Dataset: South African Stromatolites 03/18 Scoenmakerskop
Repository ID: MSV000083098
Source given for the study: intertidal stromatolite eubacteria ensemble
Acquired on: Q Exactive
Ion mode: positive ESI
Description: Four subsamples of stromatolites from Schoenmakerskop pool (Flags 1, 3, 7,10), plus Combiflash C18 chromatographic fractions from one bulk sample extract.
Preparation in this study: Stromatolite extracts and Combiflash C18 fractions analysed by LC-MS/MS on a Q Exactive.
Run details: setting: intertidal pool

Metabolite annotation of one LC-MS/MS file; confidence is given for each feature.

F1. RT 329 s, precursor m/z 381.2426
161.096 100 C11H13O+
145.101 95 C11H13+
109.101 94 C8H13+
119.086 93 C9H11+
147.117 75 C11H15+
107.086 74 C8H11+
133.101 66 C10H13+
157.101 61 C12H13+
105.070 58 C8H9+
135.081 57 C9H11O+
131.086 56 C10H11+
143.086 55 C11H11+
93.070 55 C7H9+
121.101 48 C9H13+
173.132 48 C13H17+
81.070 43 C6H9+
95.086 43 C7H11+
159.117 40 C12H15+
147.080 38 C10H11O+
95.049 38 C6H7O+
195.117 37 C15H15+
185.132 35 C14H17+
201.128 34
183.117 33 C14H15+
149.096 32 C10H13O+
171.116 32 C13H15+
91.054 32 C7H7+
137.097 30 C9H13O+
111.081 28 C7H11O+
135.117 27
197.133 26 C15H17+
211.148 25 C16H19+
159.081 25 C11H11O+
381.245 24 precursor
209.133 24 C16H17+
109.065 23 C7H9O+
-> Level 3: related to the [M+H]+ ion of Drospirenone, CC12CCC(=O)C=C1C1CC1C1C2CCC2(C)C1C1CC1C21CCC(=O)O1, with +CH2 (+14.0157 Da). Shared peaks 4, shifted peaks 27. Likely C25H32O3, observed as [M+H]+. Treat the relationship as a lead only.

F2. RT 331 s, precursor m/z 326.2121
130.065 100 C9H8N+
326.212 30 precursor
280.206 20 C20H26N+
308.201 12 C21H26NO+
224.107 4
228.102 4
210.092 3
282.222 3
-> Ion formula C21H28NO2+; adduct and structure open. Likely class: Indoles and derivatives. Estimated probability 0.95.

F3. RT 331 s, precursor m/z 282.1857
282.186 100 precursor
158.060 58 C10H8NO+
172.076 31 C11H10NO+
130.066 4 C9H8N+
226.123 4 C15H16NO+
186.091 4 C12H12NO+
146.060 4 C9H8NO+
210.092 3 C14H12NO+
200.107 3 C13H14NO+
264.175 3 C19H22N+
198.092 3 C13H12NO+
81.070 2 C6H9+
144.081 2 C10H10N+
212.108 2
95.086 2
208.112 2
240.139 2
-> C19H24NO+; most likely C19H23NO as [M+H]+. No structure assigned. Estimated probability 0.96.

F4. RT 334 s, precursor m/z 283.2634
95.086 100 C7H11+
83.086 95 C6H11+
97.101 83 C7H13+
135.117 83 C10H15+
247.242 75 C18H31+
81.070 71 C6H9+
149.133 70 C11H17+
121.101 70 C9H13+
242.285 67
85.101 66 C6H13+
109.101 55 C8H13+
163.148 53
107.086 53 C8H11+
139.112 40 C9H15O+
265.253 36 C18H33O+
93.070 35 C7H9+
111.117 35 C8H15+
111.080 34 C7H11O+
97.065 32 C6H9O+
153.128 32 C10H17O+
177.164 30
123.117 30 C9H15+
125.096 27 C8H13O+
191.179 23
79.054 21 C6H7+
283.263 21 precursor
195.175 16 C13H23O+
167.143 16 C11H19O+
137.133 15 C10H17+
181.159 13 C12H21O+
129.091 12 C7H13O2+
115.075 11 C6H11O2+
151.148 11 C11H19+
125.133 11 C9H17+
205.195 10 C15H25+
83.049 10 C5H7O+
-> Ion formula C18H35O2+; adduct and structure open. Estimated probability 1.00.

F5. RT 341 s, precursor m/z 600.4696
89.060 100 C4H9O2+
133.086 53 C6H13O3+
85.102 19 C6H13+
177.112 17 C8H17O4+
583.441 8 C30H63O10+
117.091 7 C6H13O2+
257.248 7 C16H33O2+
87.044 6 C4H7O2+
301.274 6 C18H37O3+
221.139 5 C10H21O5+
97.101 4 C7H13+
600.471 3 precursor
-> C30H66NO10+; most likely C30H62O10 as [M+NH4]+. No structure assigned. Likely class: Organooxygen compounds. Estimated probability 0.97.
Candidates for C30H62O10 [M+NH4]+, with the chance of each: CCCCCCCCCCOCC(C)OCC(C)OCCOCCOCCOCCOCCOCCOCCO: 0.51 | Polidocanol, CCCCCCCCCCCCOCCOCCOCCOCCOCCOCCOCCOCCOCCO: 0.03 | none of these: 0.46

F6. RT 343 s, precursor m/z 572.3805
315.269 100 C22H35O+
297.258 67 C22H33+
147.117 65 C11H15+
149.133 63 C11H17+
161.133 57 C12H17+
159.117 43 C12H15+
95.086 42 C7H11+
107.086 42 C8H11+
257.227 42 C19H29+
81.070 40 C6H9+
133.101 39 C10H13+
135.117 36 C10H15+
375.289 35 C24H39O3+
93.070 34 C7H9+
187.148 31 C14H19+
121.101 29 C9H13+
119.086 27 C9H11+
105.070 27 C8H9+
173.133 24 C13H17+
175.148 23 C13H19+
109.101 23 C8H13+
145.101 22 C11H13+
203.180 20 C15H23+
201.164 20 C15H21+
85.065 18 C5H9O+
215.180 18 C16H23+
131.086 18 C10H11+
99.081 18 C6H11O+
163.148 18 C12H19+
213.164 16 C16H21+
185.132 16 C14H17+
199.148 15 C15H19+
137.133 14 C10H17+
241.195 14 C18H25+
123.117 14 C9H15+
435.314 13 C29H41NO2+•
-> C30H54NO9+; most likely C30H50O9 as [M+NH4]+. No structure assigned. Estimated probability 0.98.

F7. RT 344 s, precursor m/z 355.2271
95.049 100 C6H7O+
119.086 75 C9H11+
145.101 74 C11H13+
157.101 59 C12H13+
133.101 59 C10H13+
93.070 53 C7H9+
107.086 51 C8H11+
109.101 47 C8H13+
105.070 47 C8H9+
173.133 44 C13H17+
159.117 43 C12H15+
143.086 43 C11H11+
123.081 42 C8H11O+
171.117 40 C13H15+
81.070 40 C6H9+
121.102 39 C9H13+
209.133 36 C16H17+
185.132 34 C14H17+
295.207 33 C21H27O+
135.081 32 C9H11O+
131.086 29 C10H11+
169.102 29 C13H13+
187.112 28 C13H15O+
91.055 26 C7H7+
95.086 25 C7H11+
161.096 24 C11H13O+
183.117 23 C14H15+
161.133 22 C12H17+
197.132 22 C15H17+
147.117 20 C11H15+
79.055 20 C6H7+
97.065 19 C6H9O+
121.065 19 C8H9O+
235.149 19 C18H19+
83.086 19 C6H11+
142.078 18 C11H10+•
-> Ion formula C23H31O3+; adduct and structure open. Estimated probability 0.99.

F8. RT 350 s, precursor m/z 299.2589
83.086 100 C6H11+
97.101 92 C7H13+
113.096 92 C7H13O+
95.086 87 C7H11+
299.260 84 precursor
85.101 75 C6H13+
81.070 67 C6H9+
111.117 53 C8H15+
109.101 48 C8H13+
245.227 38 C18H29+
263.238 35 C18H31O+
135.117 32 C10H15+
123.117 30 C9H15+
253.253 28
161.133 26 C12H17+
133.101 25 C10H13+
175.149 24
163.148 20 C12H19+
107.086 20 C8H11+
121.101 19 C9H13+
147.117 18 C11H15+
149.133 17 C11H17+
93.070 17 C7H9+
258.279 17
125.133 16 C9H17+
111.081 15 C7H11O+
137.133 15 C10H17+
97.065 14
165.128 13
151.148 13 C11H19+
179.143 12
119.086 12 C9H11+
151.112 11 C10H15O+
79.055 11
127.112 10 C8H15O+
99.080 10 C6H11O+
-> Level 3: related to FA 18:2, with +H2O (+18.0106 Da). (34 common, 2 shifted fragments) That gives C18H35O3+. Probably water added: a hydrated form, or a less dehydrated ion of the same compound; the site is not known. The formula is firmer than the structure.

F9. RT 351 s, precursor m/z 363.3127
89.060 100
90.977 40
133.086 34
158.964 25
195.123 20 C8H19O5+
85.101 17 C6H13+
177.112 6
151.097 5 C6H15O4+
226.951 5
107.070 5 C4H11O3+
328.274 4
-> C20H43O5+; most likely C20H42O5 as [M+H]+. No structure assigned. Likely class: Organooxygen compounds. Estimated probability 0.97.
Candidates for C20H42O5 [M+H]+, with the chance of each: 3,6,9,12-Tetraoxatetracosan-1-ol, CCCCCCCCCCCCOCCOCCOCCOCCO: 0.30 | 2-[2-[2-[2-(3-methylundecoxy)ethoxy]ethoxy]ethoxy]ethanol, CCCCCCCCC(C)CCOCCOCCOCCOCCO: 0.03 | 2-[2-[2-(2-dodecan-2-yloxyethoxy)ethoxy]ethoxy]ethanol, CCCCCCCCCCC(C)OCCOCCOCCOCCO: 0.03 | none of these: 0.64

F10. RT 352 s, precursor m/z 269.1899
185.133 100 C14H17+
95.086 73 C7H11+
171.117 72 C13H15+
173.133 69 C13H17+
119.086 65 C9H11+
145.102 63 C11H13+
269.189 53 precursor
157.102 46 C12H13+
131.086 42 C10H11+
228.233 37
133.101 36 C10H13+
109.101 35 C8H13+
211.149 34 C16H19+
93.070 33 C7H9+
107.086 33 C8H11+
123.080 29 C8H11O+
121.101 28 C9H13+
199.149 28 C15H19+
81.070 27 C6H9+
159.117 26 C12H15+
105.070 23 C8H9+
95.049 23 C6H7O+
213.128 22 C15H17O+
187.148 20 C14H19+
175.112 19 C12H15O+
170.109 19 C13H14+•
209.132 19 C16H17+
251.180 19 C19H23+
147.117 18 C11H15+
135.117 18 C10H15+
91.054 17 C7H7+
123.117 17 C9H15+
169.101 17 C13H13+
183.117 17 C14H15+
156.094 17 C12H12+•
83.086 16 C6H11+
-> Ion formula C19H25O+; adduct and structure open. Estimated probability 1.00.

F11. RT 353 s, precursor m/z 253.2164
253.217 100 precursor
155.107 19 C9H15O2+
95.086 14 C7H11+
85.029 12 C4H5O2+
81.070 10 C6H9+
109.101 8 C8H13+
97.065 8 C6H9O+
83.086 8 C6H11+
235.206 7 C16H27O+
127.075 7 C7H11O2+
99.044 6 C5H7O2+
167.143 5 C11H19O+
97.101 4 C7H13+
101.096 4 C6H13O+
212.169 3
91.903 3
-> Ion formula C16H29O2+; adduct and structure open. Estimated probability 0.99.

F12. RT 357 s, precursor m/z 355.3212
97.101 100 C7H13+
83.086 85 C6H11+
95.086 69 C7H11+
81.070 65 C6H9+
111.117 58 C8H15+
109.101 41 C8H13+
319.300 32 C22H39O+
123.117 24 C9H15+
121.101 20 C9H13+
355.322 20 precursor
301.289 20
85.101 19 C6H13+
125.133 18 C9H17+
135.117 17 C10H15+
133.101 16
161.133 16
147.117 15
107.086 14 C8H11+
175.148 14
141.128 13 C9H17O+
149.133 13 C11H17+
155.143 12 C10H19O+
119.085 12
137.133 11 C10H17+
337.311 11 C22H41O2+
93.070 11 C7H9+
309.316 10
189.164 9
163.148 9 C12H19+
203.180 8
179.144 8 C12H19O+
125.096 8 C8H13O+
139.112 8 C9H15O+
165.128 7 C11H17O+
111.081 7 C7H11O+
97.065 7 C6H9O+
-> Level 3: related to the [M+H]+ ion of Lactobacillic acid, CCCCCCC1CC1CCCCCCCCCC(=O)O, with +C3H6O (+58.0419 Da). (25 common, 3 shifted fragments) Formula C22H42O3, [M+H]+. The scaffold is a hypothesis.

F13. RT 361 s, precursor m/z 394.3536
89.060 100
195.123 99 C8H19O5+
133.086 56
377.327 33 C21H45O5+
85.065 26 C5H9O+
107.050 22 C7H7O+
113.096 22 C7H13O+
85.101 20 C6H13+
177.112 11
107.070 10 C4H11O3+
151.097 9 C6H15O4+
108.052 8
91.054 8 C7H7+
149.023 6
97.866 4
107.056 4
181.889 4
133.158 4
95.086 3
208.815 3
-> C21H48NO5+; most likely C21H44O5 as [M+NH4]+. No structure assigned. Likely class: Organooxygen compounds. Estimated probability 0.93.
Candidates for C21H44O5 [M+NH4]+, with the chance of each: 2-[2-[2-(2-tridecoxyethoxy)ethoxy]ethoxy]ethanol, CCCCCCCCCCCCCOCCOCCOCCOCCO: 0.13 | 2-[2-[2-(2-tridecan-7-yloxyethoxy)ethoxy]ethoxy]ethanol, CCCCCCC(CCCCCC)OCCOCCOCCOCCO: 0.06 | CCCCCCCCCCCC(C)OCCOCCOCCOCCO (in silico): 0.04 | none of these: 0.77

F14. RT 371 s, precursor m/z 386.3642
368.353 100 C23H46NO2+
336.326 90 C22H42NO+
97.101 46 C7H13+
319.299 40 C22H39O+
95.086 40 C7H11+
83.086 35 C6H11+
109.101 31 C8H13+
81.070 31 C6H9+
111.117 22 C8H15+
297.280 21 C19H37O2+
123.117 16 C9H15+
121.101 16 C9H13+
301.289 16 C22H37+
107.086 15 C8H11+
355.321 14 C22H43O3+
354.337 12 C22H44NO2+
147.117 11 C11H15+
135.117 11 C10H15+
133.102 10 C10H13+
242.212 9 C14H28NO2+
351.293 9
175.149 8 C13H19+
161.133 8 C12H17+
141.128 7 C9H17O+
125.133 7 C9H17+
137.133 7 C10H17+
386.364 7 precursor
337.311 6 C22H41O2+
151.148 6 C11H19+
165.127 6 C11H17O+
85.101 6 C6H13+
149.133 5 C11H17+
100.075 5 C5H10NO+
93.070 5 C7H9+
111.081 5 C7H11O+
125.096 5 C8H13O+
-> C23H48NO3+; most likely C23H47NO3 as [M+H]+. No structure assigned. Likely class: Fatty Acyls. Estimated probability 0.87.

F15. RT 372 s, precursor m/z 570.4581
89.060 100 C4H9O2+
133.086 47 C6H13O3+
85.101 15 C6H13+
177.112 13 C8H17O4+
553.430 8 C29H61O9+
371.227 7 C16H35O9+
271.264 7 C17H35O2+
283.176 4 C12H27O7+
83.086 3 C6H11+
117.092 3 C6H13O2+
206.191 3
111.117 3 C8H15+
-> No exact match. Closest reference: Polidocanol, CCCCCCCCCCCCOCCOCCOCCOCCOCCOCCOCCOCCOCCO ([M+NH4]+ 600.4681), shifted by -30.0106 (-CH2O). 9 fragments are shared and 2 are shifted. Ion C29H64NO9+, neutral C29H60O9. The link is tentative.

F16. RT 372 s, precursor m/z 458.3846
270.243 100 C16H32NO2+
118.123 75 C6H16NO+
83.086 27 C6H11+
100.112 17 C6H14N+
288.254 16 C16H34NO3+
144.102 8 C7H14NO2+
252.232 6 C16H30NO+
153.128 4 C10H17O+
135.117 3
-> Ion formula C26H52NO5+; adduct and structure open. Likely class: Fatty Acyls. Estimated probability 1.00.

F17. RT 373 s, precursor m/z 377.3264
89.060 100
195.123 59 C8H19O5+
133.086 44
85.065 13 C5H9O+
113.096 11 C7H13O+
195.971 7
93.070 5 C7H9+
107.071 5 C4H11O3+
85.101 5 C6H13+
177.113 5
187.075 5
119.086 4 C9H11+
256.151 4
263.960 4
107.086 4
227.202 4
151.166 4
219.134 3
130.145 3
96.045 3
-> C21H45O5+; most likely C21H44O5 as [M+H]+. No structure assigned. Likely class: Organooxygen compounds. Estimated probability 0.95.
Candidates for C21H44O5 [M+H]+, with the chance of each: 2-[2-[2-(2-tridecoxyethoxy)ethoxy]ethoxy]ethanol, CCCCCCCCCCCCCOCCOCCOCCOCCO: 0.46 | none of these: 0.54

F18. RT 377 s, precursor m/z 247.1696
201.164 100 C15H21+
133.101 61 C10H13+
177.091 51 C11H13O2+
159.117 35 C12H15+
119.086 32 C9H11+
145.102 25 C11H13+
247.170 21 precursor
95.086 20 C7H11+
107.085 19 C8H11+
124.087 19
131.086 18 C10H11+
173.132 17 C13H17+
105.070 14 C8H9+
229.159 13 C16H21O+
147.117 10 C11H15+
93.070 10 C7H9+
203.179 10 C15H23+
163.076 8 C10H11O2+
161.133 7 C12H17+
121.101 7 C9H13+
187.112 5 C13H15O+
91.054 5 C7H7+
151.076 5 C9H11O2+
165.091 5 C10H13O2+
109.101 5 C8H13+
191.107 4 C12H15O2+
83.086 4 C6H11+
145.112 4
219.174 4 C15H23O+
173.096 4
81.070 4
175.148 3
-> Ion formula C16H23O2+; adduct and structure open. Estimated probability 1.00.
